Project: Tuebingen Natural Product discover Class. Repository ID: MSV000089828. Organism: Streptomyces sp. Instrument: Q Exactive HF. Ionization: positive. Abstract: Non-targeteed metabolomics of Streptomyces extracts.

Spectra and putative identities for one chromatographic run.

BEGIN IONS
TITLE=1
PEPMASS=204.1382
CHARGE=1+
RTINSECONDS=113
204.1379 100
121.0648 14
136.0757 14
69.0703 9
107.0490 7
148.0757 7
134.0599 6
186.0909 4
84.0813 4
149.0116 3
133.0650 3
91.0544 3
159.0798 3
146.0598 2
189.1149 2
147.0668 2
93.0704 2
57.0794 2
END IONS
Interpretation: Composition C13H18NO+; not identified further.
Fragment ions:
- m/z 204.1379 C13H18NO+ precursor
- m/z 189.1149 C12H15NO+•
- m/z 159.0798 C11H11O+ loss of C2H7N
- m/z 148.0757 C9H10NO+ loss of C4H8
- m/z 146.0598 C9H8NO+ loss of C4H10
- m/z 136.0757 C8H10NO+ loss of C5H8
- m/z 134.0599 C8H8NO+ loss of C5H10
- m/z 133.0650 C9H9O+ loss of C4H9N
- m/z 121.0648 C8H9O+ loss of C5H9N
- m/z 107.0490 C7H7O+ loss of C6H11N
- m/z 93.0704 C7H9+
- m/z 91.0544 C7H7+
- m/z 84.0813 C5H10N+
- m/z 69.0703 C5H9+

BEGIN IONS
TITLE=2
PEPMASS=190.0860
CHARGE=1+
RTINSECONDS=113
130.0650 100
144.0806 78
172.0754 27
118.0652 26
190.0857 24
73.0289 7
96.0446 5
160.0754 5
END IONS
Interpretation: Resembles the [M+H]+ spectrum of Indolelactic acid (O=C(O)C(O)Cc1c[nH]c2ccccc12, m/z 206.0812); the precursor differs by -O. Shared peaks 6, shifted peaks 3. That gives C11H11NO2 ([M+H]+). The link is tentative.
Fragment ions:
- m/z 190.0857 C11H12NO2+ precursor
- m/z 172.0754 C11H10NO+ loss of H2O
- m/z 160.0754 C10H10NO+ loss of CH2O
- m/z 144.0806 C10H10N+ loss of CH2O2
- m/z 130.0650 C9H8N+ loss of C2H4O2
- m/z 118.0652 C8H8N+ loss of C3H4O2

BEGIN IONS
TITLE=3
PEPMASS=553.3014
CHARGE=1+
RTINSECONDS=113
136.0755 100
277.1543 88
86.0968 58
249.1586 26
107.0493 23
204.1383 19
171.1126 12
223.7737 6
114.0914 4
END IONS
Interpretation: Composition C30H41N4O6+; not identified further. Class: Carboxylic acids and derivatives.
Fragment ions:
- m/z 277.1543 C15H21N2O3+
- m/z 204.1383 C13H18NO+
- m/z 171.1126 C8H15N2O2+
- m/z 136.0755 C8H10NO+
- m/z 114.0914 C6H12NO+
- m/z 107.0493 C7H7O+
- m/z 86.0968 C5H12N+

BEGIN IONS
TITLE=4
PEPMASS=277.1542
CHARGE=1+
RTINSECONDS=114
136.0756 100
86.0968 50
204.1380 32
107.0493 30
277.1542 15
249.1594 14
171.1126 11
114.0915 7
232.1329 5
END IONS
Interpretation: [M+H]+, C15H20N2O3, CC(C)CC1NC(=O)C(Cc2ccc(O)cc2)NC1=O, Cyclo(Tyr-Leu) [level 2] Regioisomers cannot be ruled out by MS2. (Organic acids and derivatives > Carboxylic acids and derivatives).
Fragment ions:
- m/z 277.1542 C15H21N2O3+ precursor
- m/z 249.1594 C14H21N2O2+ loss of CO
- m/z 232.1329 C14H18NO2+ loss of CH3NO
- m/z 204.1380 C13H18NO+ loss of C2H3NO2
- m/z 171.1126 C8H15N2O2+
- m/z 136.0756 C8H10NO+
- m/z 114.0915 C6H12NO+
- m/z 107.0493 C7H7O+
- m/z 86.0968 C5H12N+

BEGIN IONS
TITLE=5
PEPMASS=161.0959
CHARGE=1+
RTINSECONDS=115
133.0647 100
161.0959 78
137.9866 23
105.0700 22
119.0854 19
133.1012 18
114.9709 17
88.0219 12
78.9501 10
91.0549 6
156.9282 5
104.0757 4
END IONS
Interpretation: Composition C11H13O+; not identified further.
Fragment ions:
- m/z 161.0959 C11H13O+ precursor
- m/z 133.1012 C10H13+ loss of CO
- m/z 133.0647 C9H9O+ loss of C2H4
- m/z 119.0854 C9H11+ loss of C2H2O
- m/z 105.0700 C8H9+ loss of C3H4O
- m/z 91.0549 C7H7+ loss of C4H6O

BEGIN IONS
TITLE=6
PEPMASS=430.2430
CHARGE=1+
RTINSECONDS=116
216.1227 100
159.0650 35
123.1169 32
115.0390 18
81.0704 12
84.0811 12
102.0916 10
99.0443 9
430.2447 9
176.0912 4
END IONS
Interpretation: Composition C21H36NO8+; not identified further.
Fragment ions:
- m/z 430.2447 C21H36NO8+ precursor
- m/z 216.1227 C10H18NO4+
- m/z 176.0912 C7H14NO4+
- m/z 159.0650 C7H11O4+
- m/z 123.1169 C9H15+
- m/z 115.0390 C5H7O3+
- m/z 102.0916 C5H12NO+
- m/z 99.0443 C5H7O2+
- m/z 84.0811 C5H10N+
- m/z 81.0704 C6H9+

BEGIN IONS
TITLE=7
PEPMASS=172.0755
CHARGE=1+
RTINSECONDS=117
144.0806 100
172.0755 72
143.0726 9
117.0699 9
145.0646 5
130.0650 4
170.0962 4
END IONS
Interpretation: Composition C11H10NO+; not identified further. Possibly formed in the source. Possibly an in-source product of 2.
Fragment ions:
- m/z 172.0755 C11H10NO+ precursor
- m/z 145.0646 C10H9O+ loss of HCN
- m/z 144.0806 C10H10N+ loss of CO
- m/z 130.0650 C9H8N+ loss of C2H2O
- m/z 117.0699 C9H9+ loss of C2HNO

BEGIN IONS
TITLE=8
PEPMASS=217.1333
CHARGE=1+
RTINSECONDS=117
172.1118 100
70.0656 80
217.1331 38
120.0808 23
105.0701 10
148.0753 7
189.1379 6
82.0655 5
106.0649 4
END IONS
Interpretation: Composition C13H17N2O+; not identified further. Possibly formed in the source.
Fragment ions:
- m/z 217.1331 C13H17N2O+ precursor
- m/z 189.1379 C12H17N2+ loss of CO
- m/z 172.1118 C12H14N+ loss of CH3NO
- m/z 148.0753 C9H10NO+ loss of C4H7N
- m/z 120.0808 C8H10N+ loss of C5H7NO
- m/z 106.0649 C7H8N+
- m/z 105.0701 C8H9+
- m/z 82.0655 C5H8N+
- m/z 70.0656 C4H8N+

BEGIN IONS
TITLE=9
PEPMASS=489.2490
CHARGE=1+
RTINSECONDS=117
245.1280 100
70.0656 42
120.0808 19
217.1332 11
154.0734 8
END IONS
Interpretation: Composition C28H33N4O4+; not identified further. Class: Carboxylic acids and derivatives.
Fragment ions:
- m/z 245.1280 C14H17N2O2+
- m/z 217.1332 C13H17N2O+
- m/z 120.0808 C8H10N+
- m/z 70.0656 C4H8N+

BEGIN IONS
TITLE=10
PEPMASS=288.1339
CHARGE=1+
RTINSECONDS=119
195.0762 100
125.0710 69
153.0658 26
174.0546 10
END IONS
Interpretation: Composition C15H18N3O3+; not identified further.
Fragment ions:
- m/z 195.0762 C9H11N2O3+ loss of C6H7N
- m/z 174.0546 C10H8NO2+
- m/z 153.0658 C7H9N2O2+
- m/z 125.0710 C6H9N2O+

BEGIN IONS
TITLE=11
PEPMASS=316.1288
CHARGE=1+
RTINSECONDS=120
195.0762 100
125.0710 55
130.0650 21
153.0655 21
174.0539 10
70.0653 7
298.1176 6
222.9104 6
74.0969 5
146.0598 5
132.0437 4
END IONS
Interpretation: Ion C16H18N3O4+, likely [M+H]+ of C16H17N3O4; structure open.
Fragment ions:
- m/z 195.0762 C9H11N2O3+
- m/z 153.0655 C7H9N2O2+
- m/z 146.0598 C9H8NO+
- m/z 132.0437 C8H6NO+
- m/z 130.0650 C9H8N+
- m/z 125.0710 C6H9N2O+
- m/z 74.0969 C4H12N+
- m/z 70.0653 C4H8N+
Ranked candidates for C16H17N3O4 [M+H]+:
- Asperochramide D, O=C1NC(CC2(O)C(=O)Nc3ccccc32)C(=O)N2CCCC12 8%
- O=CNc1ccccc1C(=O)CC1NC(=O)C2CCCN2C1=O (in silico) 4%
- other 88%

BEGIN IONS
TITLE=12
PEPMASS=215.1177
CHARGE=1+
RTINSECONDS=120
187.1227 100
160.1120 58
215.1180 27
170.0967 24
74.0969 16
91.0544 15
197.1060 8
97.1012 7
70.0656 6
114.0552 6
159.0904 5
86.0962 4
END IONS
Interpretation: Composition C13H15N2O+; not identified further.
Fragment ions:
- m/z 215.1180 C13H15N2O+ precursor
- m/z 187.1227 C12H15N2+ loss of CO
- m/z 170.0967 C12H12N+ loss of CH3NO
- m/z 160.1120 C11H14N+ loss of C2HNO
- m/z 91.0544 C7H7+
- m/z 70.0656 C4H8N+

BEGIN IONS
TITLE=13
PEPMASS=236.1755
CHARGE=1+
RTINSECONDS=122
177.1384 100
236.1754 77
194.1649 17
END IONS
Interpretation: Composition C13H22N3O+; not identified further.
Fragment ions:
- m/z 236.1754 C13H22N3O+ precursor
- m/z 194.1649 C11H20N3+ loss of C2H2O
- m/z 177.1384 C11H17N2+ loss of C2H5NO

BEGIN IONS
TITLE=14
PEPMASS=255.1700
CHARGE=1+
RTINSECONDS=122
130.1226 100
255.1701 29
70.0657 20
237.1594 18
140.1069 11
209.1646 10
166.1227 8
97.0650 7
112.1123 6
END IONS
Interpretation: Ion C13H23N2O3+, likely [M+H]+ of C13H22N2O3; structure open. Class: Carboxylic acids and derivatives.
Fragment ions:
- m/z 255.1701 C13H23N2O3+ precursor
- m/z 237.1594 C13H21N2O2+ loss of H2O
- m/z 209.1646 C12H21N2O+ loss of CH2O2
- m/z 166.1227 C10H16NO+ loss of C3H7NO2
- m/z 140.1069 C8H14NO+
- m/z 130.1226 C7H16NO+
- m/z 112.1123 C7H14N+
- m/z 97.0650 C6H9O+
- m/z 70.0657 C4H8N+

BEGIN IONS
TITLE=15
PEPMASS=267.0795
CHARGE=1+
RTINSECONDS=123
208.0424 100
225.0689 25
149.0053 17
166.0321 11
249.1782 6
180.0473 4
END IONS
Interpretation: Ion C12H15N2O3S+, likely [M+H]+ of C12H14N2O3S; structure open.
Fragment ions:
- m/z 225.0689 C10H13N2O2S+ loss of C2H2O
- m/z 208.0424 C10H10NO2S+ loss of C2H5NO
- m/z 180.0473 C9H10NOS+ loss of C3H5NO2
- m/z 166.0321 C8H8NOS+
- m/z 149.0053 C8H5OS+

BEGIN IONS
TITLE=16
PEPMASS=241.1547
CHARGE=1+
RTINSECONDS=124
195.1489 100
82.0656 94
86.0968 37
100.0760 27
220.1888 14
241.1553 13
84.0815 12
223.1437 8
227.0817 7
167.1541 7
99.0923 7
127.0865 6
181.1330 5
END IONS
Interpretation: Composition C12H21N2O3+; not identified further. Class: Carboxylic acids and derivatives.
Fragment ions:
- m/z 241.1553 C12H21N2O3+ precursor
- m/z 223.1437 C12H19N2O2+ loss of H2O
- m/z 195.1489 C11H19N2O+ loss of CH2O2
- m/z 181.1330 C10H17N2O+ loss of C2H4O2
- m/z 167.1541 C10H19N2+ loss of C2H2O3
- m/z 127.0865 C6H11N2O+
- m/z 100.0760 C5H10NO+
- m/z 99.0923 C5H11N2+
- m/z 86.0968 C5H12N+
- m/z 84.0815 C5H10N+
- m/z 82.0656 C5H8N+

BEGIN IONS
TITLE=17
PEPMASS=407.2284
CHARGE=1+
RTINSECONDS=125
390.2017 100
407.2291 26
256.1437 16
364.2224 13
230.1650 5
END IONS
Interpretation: Ion formula probably C20H31N4O5+.
Fragment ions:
- m/z 407.2291 C20H31N4O5+ precursor
- m/z 390.2017 C20H28N3O5+ loss of NH3
- m/z 364.2224 C19H30N3O4+ loss of HNCO
- m/z 256.1437 C15H18N3O+
- m/z 230.1650 C14H20N3+

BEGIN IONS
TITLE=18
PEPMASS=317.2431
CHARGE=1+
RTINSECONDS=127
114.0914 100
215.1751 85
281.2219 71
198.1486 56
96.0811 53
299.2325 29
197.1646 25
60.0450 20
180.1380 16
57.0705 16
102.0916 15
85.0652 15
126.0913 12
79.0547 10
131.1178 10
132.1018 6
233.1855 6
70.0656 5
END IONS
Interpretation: Composition C16H33N2O4+; not identified further.
Fragment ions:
- m/z 299.2325 C16H31N2O3+ loss of H2O
- m/z 281.2219 C16H29N2O2+ loss of 2 H2O
- m/z 233.1855 C11H25N2O3+ loss of C5H8O
- m/z 215.1751 C11H23N2O2+
- m/z 198.1486 C11H20NO2+
- m/z 197.1646 C11H21N2O+
- m/z 132.1018 C6H14NO2+
- m/z 131.1178 C6H15N2O+
- m/z 126.0913 C7H12NO+
- m/z 114.0914 C6H12NO+
- m/z 102.0916 C5H12NO+
- m/z 96.0811 C6H10N+
- m/z 85.0652 C5H9O+
- m/z 79.0547 C6H7+
- m/z 70.0656 C4H8N+
- m/z 60.0450 C2H6NO+
- m/z 57.0705 C4H9+

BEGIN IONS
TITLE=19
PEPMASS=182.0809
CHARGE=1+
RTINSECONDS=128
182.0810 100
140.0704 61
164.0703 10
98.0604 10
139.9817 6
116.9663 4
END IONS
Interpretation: Composition C9H12NO3+; not identified further.
Fragment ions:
- m/z 182.0810 C9H12NO3+ precursor
- m/z 164.0703 C9H10NO2+ loss of H2O
- m/z 140.0704 C7H10NO2+ loss of C2H2O
- m/z 98.0604 C5H8NO+ loss of C4H4O2

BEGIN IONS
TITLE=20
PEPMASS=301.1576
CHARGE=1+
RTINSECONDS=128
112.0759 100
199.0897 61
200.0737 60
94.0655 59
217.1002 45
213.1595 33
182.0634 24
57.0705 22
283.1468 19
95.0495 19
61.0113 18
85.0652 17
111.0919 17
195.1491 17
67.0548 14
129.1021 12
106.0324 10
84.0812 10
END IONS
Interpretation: Ion formula probably C14H25N2O3S+.
Fragment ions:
- m/z 283.1468 C14H23N2O2S+ loss of H2O
- m/z 217.1002 C9H17N2O2S+ loss of C5H8O
- m/z 213.1595 C11H21N2O2+ loss of C3H4OS
- m/z 200.0737 C9H14NO2S+
- m/z 199.0897 C9H15N2OS+
- m/z 195.1491 C11H19N2O+
- m/z 182.0634 C9H12NOS+
- m/z 129.1021 C6H13N2O+
- m/z 112.0759 C6H10NO+
- m/z 111.0919 C6H11N2+
- m/z 106.0324 C3H8NOS+
- m/z 95.0495 C6H7O+
- m/z 94.0655 C6H8N+
- m/z 85.0652 C5H9O+
- m/z 84.0812 C5H10N+
- m/z 67.0548 C5H7+
- m/z 61.0113 C2H5S+
- m/z 57.0705 C4H9+
